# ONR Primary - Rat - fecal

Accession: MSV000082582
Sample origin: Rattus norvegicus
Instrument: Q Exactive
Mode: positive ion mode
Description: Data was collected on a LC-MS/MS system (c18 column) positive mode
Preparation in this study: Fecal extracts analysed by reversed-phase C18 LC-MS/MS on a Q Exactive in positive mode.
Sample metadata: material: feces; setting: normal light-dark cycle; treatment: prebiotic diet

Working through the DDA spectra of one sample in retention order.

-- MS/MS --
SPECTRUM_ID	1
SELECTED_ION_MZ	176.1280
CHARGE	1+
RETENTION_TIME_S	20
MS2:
- 55.0547[148] C4H7+
- 58.0656[177] C3H8N+
- 59.0496[28] C3H7O+
- 60.0561[70]
- 69.0338[14]
- 70.0654[187] C4H8N+
- 72.0810[68] C4H10N+
- 76.0759[170] C3H10NO+
- 82.0653[40] C5H8N+ loss of C3H10O3
- 83.0492[91] C5H7O+ loss of C3H11NO2
- 84.0809[29] C5H10N+ loss of C3H8O3
- 87.0441[13]
- 101.0597[414] C5H9O2+ loss of C3H9NO
- 102.0628[13]
- 112.0757[44] C6H10NO+ loss of C2H8O2
- 112.1120[216] C7H14N+ loss of CH2O2 + H2O
- 113.0709[56]
- 114.0550[12]
- 115.0865[17]
- 116.0705[74] C5H10NO2+ loss of C3H8O
- 130.0975[27]
- 140.1069[604] C8H14NO+ loss of 2 H2O
- 141.1104[29]
- 156.0363[16]
- 158.0807[13]
- 158.0922[15]
- 158.1176[189] C8H16NO2+ loss of H2O
- 159.0764[79]
- 176.1280[1000] C8H18NO3+ precursor
ID: Ion C8H18NO3+, likely [M+H]+ of C8H17NO3; structure open.
Chance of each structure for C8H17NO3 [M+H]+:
5-(2-hydroxypropylamino)pentanoic acid, CC(O)CNCCCCC(=O)O, p=0.33
5-(1-hydroxypropan-2-ylamino)pentanoic acid, CC(CO)NCCCCC(=O)O, p=0.06
not listed, p=0.61

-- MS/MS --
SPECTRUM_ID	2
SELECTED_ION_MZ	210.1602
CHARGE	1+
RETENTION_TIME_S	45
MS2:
- 94.0841[44]
- 109.0761[1000] C6H9N2+
- 121.0675[48]
- 126.1028[350] C6H12N3+ loss of C5H8O
- 128.9507[64]
- 148.8102[46]
- 183.0517[48]
- 187.0042[74]
- 210.1602[454] C11H20N3O+ precursor
ID: Ion C11H20N3O+, likely [M+H]+ of C11H19N3O; structure open. Class: Fatty Acyls.

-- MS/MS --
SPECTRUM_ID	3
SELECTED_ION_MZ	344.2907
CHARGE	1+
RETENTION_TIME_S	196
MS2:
- 52.9870[31]
- 71.0859[37]
- 86.0965[735] C5H12N+
- 98.0969[159] C6H12N+
- 105.0709[42] C8H9+
- 107.0863[53] C8H11+
- 116.1070[1000] C6H14NO+
- 133.1337[940] C6H17N2O+
- 134.1374[36]
- 184.1706[161] C11H22NO+
- 195.0367[41]
- 326.2821[46]
- 327.1247[49]
- 327.1667[61]
- 344.2912[649] C18H38N3O3+ precursor
ID: Ion C18H38N3O3+, likely [M+H]+ of C18H37N3O3; structure open. Class: Carboxylic acids and derivatives.

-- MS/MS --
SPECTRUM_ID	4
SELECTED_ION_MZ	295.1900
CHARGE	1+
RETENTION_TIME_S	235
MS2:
- 55.0548[55] C4H7+
- 67.0546[92] C5H7+
- 71.0858[89] C5H11+
- 81.0703[144] C6H9+
- 91.0126[76]
- 91.9131[64]
- 93.0699[77] C7H9+
- 95.0855[128] C7H11+
- 107.0856[84] C8H11+
- 109.1015[86] C8H13+
- 111.0803[78] C7H11O+
- 121.1010[79] C9H13+
- 125.0959[96] C8H13O+
- 135.0806[278] C9H11O+
- 137.0957[79] C9H13O+
- 149.0960[71] C10H13O+
- 151.1123[64] C10H15O+
- 189.2332[75]
- 231.1747[369] C16H23O+ loss of CH2O2 + H2O
- 249.1635[89]
- 277.1788[1000] C17H25O3+ loss of H2O
- 277.2076[97]
ID: Composition C17H27O4+; not identified further.

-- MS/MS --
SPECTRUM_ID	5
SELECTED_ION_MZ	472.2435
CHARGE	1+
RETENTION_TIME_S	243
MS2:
- 55.0548[103] C4H7+
- 81.0699[32] C6H9+
- 83.0857[157] C6H11+
- 95.0853[41] C7H11+
- 126.0913[158] C7H12NO+
- 166.0865[40] C9H12NO2+
- 180.1020[221] C10H14NO2+
- 239.8408[28]
- 267.0725[30]
- 269.1279[175] C16H17N2O2+
- 270.1122[33] C16H16NO3+
- 276.1425[34]
- 287.1389[738] C16H19N2O3+
- 288.1422[35]
- 302.1379[46] C17H20NO4+
- 303.9764[34]
- 329.1489[246] C18H21N2O4+
- 330.1330[118] C18H20NO5+
- 346.1510[52]
- 347.1599[710] C18H23N2O5+
- 387.4517[32]
- 412.2241[149] C23H30N3O4+ loss of C2H4O2
- 472.2450[1000] C25H34N3O6+ precursor
ID: Ion C25H34N3O6+, likely [M+H]+ of C25H33N3O6; structure open. Class: Tetrapyrroles and derivatives.

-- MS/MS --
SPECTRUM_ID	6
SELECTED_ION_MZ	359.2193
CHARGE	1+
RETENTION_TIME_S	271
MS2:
- 69.0703[84] C5H9+
- 78.9553[71]
- 85.0651[107] C5H9O+
- 93.0698[79] C7H9+
- 95.0856[86] C7H11+
- 107.0855[118] C8H11+
- 109.1011[82] C8H13+
- 119.0852[98] C9H11+
- 133.1010[71] C10H13+
- 145.1011[93] C11H13+
- 258.2130[79]
- 298.1566[84]
- 341.2097[465] C20H30NaO3+ loss of H2O
- 341.2468[126]
- 359.2202[1000] C20H32NaO4+ precursor
ID: Ion C20H32NaO4+, likely [M+Na]+ of C20H32O4; structure open.
Chance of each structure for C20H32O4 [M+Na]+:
PGB1, CCCCCC(O)C=CC1=C(CCCCCCC(=O)O)C(=O)CC1, p=0.31
CC1=CCCC(C)(O)C2OC(C1)C1C(C)=CC(O)C(C(C)(C)O)C12, p=0.07
not listed, p=0.62

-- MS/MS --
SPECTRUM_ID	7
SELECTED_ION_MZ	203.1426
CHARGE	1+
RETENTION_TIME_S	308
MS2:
- 55.0548[19] C4H7+
- 67.0546[82] C5H7+
- 69.0702[46] C5H9+
- 79.0544[73] C6H7+
- 81.0701[360] C6H9+
- 83.0856[41] C6H11+
- 91.0542[77] C7H7+
- 93.0699[277] C7H9+
- 95.0855[600] C7H11+
- 96.0888[30]
- 105.0699[269] C8H9+ loss of C6H10O
- 107.0855[539] C8H11+ loss of C6H8O
- 108.0889[34]
- 109.1012[413] C8H13+ loss of C6H6O
- 110.1048[17]
- 119.0855[206] C9H11+ loss of C5H8O
- 121.1012[463] C9H13+ loss of C5H6O
- 123.1168[58] C9H15+ loss of C5H4O
- 131.0859[42] C10H11+ loss of C4H8O
- 133.1011[310] C10H13+ loss of C4H6O
- 135.1170[102] C10H15+ loss of C4H4O
- 143.0855[316] C11H11+ loss of C3H8O
- 145.1010[122] C11H13+ loss of C3H6O
- 146.1049[17]
- 147.0804[43] C10H11O+ loss of C4H8
- 147.1169[634] C11H15+ loss of C3H4O
- 148.1204[18]
- 157.1016[84] C12H13+ loss of C2H6O
- 159.1170[287] C12H15+ loss of C2H4O
- 160.1205[55]
- 161.0962[52] C11H13O+ loss of C3H6
- 161.1327[283] C12H17+ loss of C2H2O
- 175.1482[197] C13H19+ loss of CO
- 185.1326[562] C14H17+ loss of H2O
- 186.1360[60]
- 203.1433[1000] C14H19O+ precursor
ID: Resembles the [M+H-H2O]+ spectrum of 1-methyl-4-(6-methylhept-5-en-2-yl)-2,3-dioxabicyclo[2.2.2]oct-5-ene (CC(C)=CCCC(C)C12C=CC(C)(CC1)OO2, m/z 219.1743); the precursor differs by -CH4. Ion formula C14H19O+. The scaffold is a hypothesis.

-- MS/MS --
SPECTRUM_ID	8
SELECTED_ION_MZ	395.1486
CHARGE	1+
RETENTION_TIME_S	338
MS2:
- 107.0493[1000] C7H7O+
- 153.0543[443] C8H9O3+
- 177.0528[77]
- 183.0652[228] C9H11O4+
- 195.0653[636] C10H11O4+
- 289.1073[272] C16H17O5+
- 301.1066[504] C17H17O5+ loss of C6H6O
- 309.3078[59]
- 310.0281[65]
ID: Composition C23H23O6+; not identified further.

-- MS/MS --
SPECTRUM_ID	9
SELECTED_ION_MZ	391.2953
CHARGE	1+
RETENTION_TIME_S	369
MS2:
- 91.0542[221] C7H7+
- 117.0698[458] C9H9+
- 134.0962[122] C9H12N+
- 152.1069[1000] C9H14NO+
- 153.1100[27]
- 162.0912[123] C10H12NO+
- 188.1067[20]
- 205.1340[132] C12H17N2O+
- 373.2833[259] C23H37N2O2+ loss of H2O
- 374.2903[23]
ID: Ion C23H39N2O3+, likely [M+H]+ of C23H38N2O3; structure open. Class: Carboxylic acids and derivatives.
Chance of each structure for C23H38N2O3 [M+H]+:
CCCCCCCCCCC(=O)NC(C)C(=O)NC(CO)Cc1ccccc1 (in silico), p=0.16
not listed, p=0.84

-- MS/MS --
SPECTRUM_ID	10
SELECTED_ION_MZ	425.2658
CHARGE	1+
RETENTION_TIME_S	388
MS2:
- 69.0701[65] C5H9+
- 81.0698[86] C6H9+
- 90.9768[260]
- 95.0854[54] C7H11+
- 109.1017[67] C8H13+
- 119.0854[109] C9H11+
- 161.1334[67] C12H17+
- 165.0911[330] C10H13O2+
- 205.1231[55] C13H17O2+
- 220.9342[233]
- 241.1937[65]
- 288.9215[64]
- 425.2652[1000] C25H38NaO4+ precursor
ID: Ion C25H38NaO4+, likely [M+Na]+ of C25H38O4; structure open. Another ion of the same compound would help confirm this.

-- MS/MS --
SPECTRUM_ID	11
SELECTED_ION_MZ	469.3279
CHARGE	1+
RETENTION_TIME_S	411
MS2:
- 64.9777[30]
- 73.9918[32]
- 78.0902[29]
- 83.0855[39] C6H11+
- 91.9100[33]
- 97.1013[29] C7H13+
- 98.9843[161]
- 155.0108[265]
- 229.0479[38] C11H10NaO4+
- 328.9828[41]
- 469.3290[1000] C28H46NaO4+ precursor
ID: Composition C28H46NaO4+; not identified further. Another ion of the same compound would help confirm this.
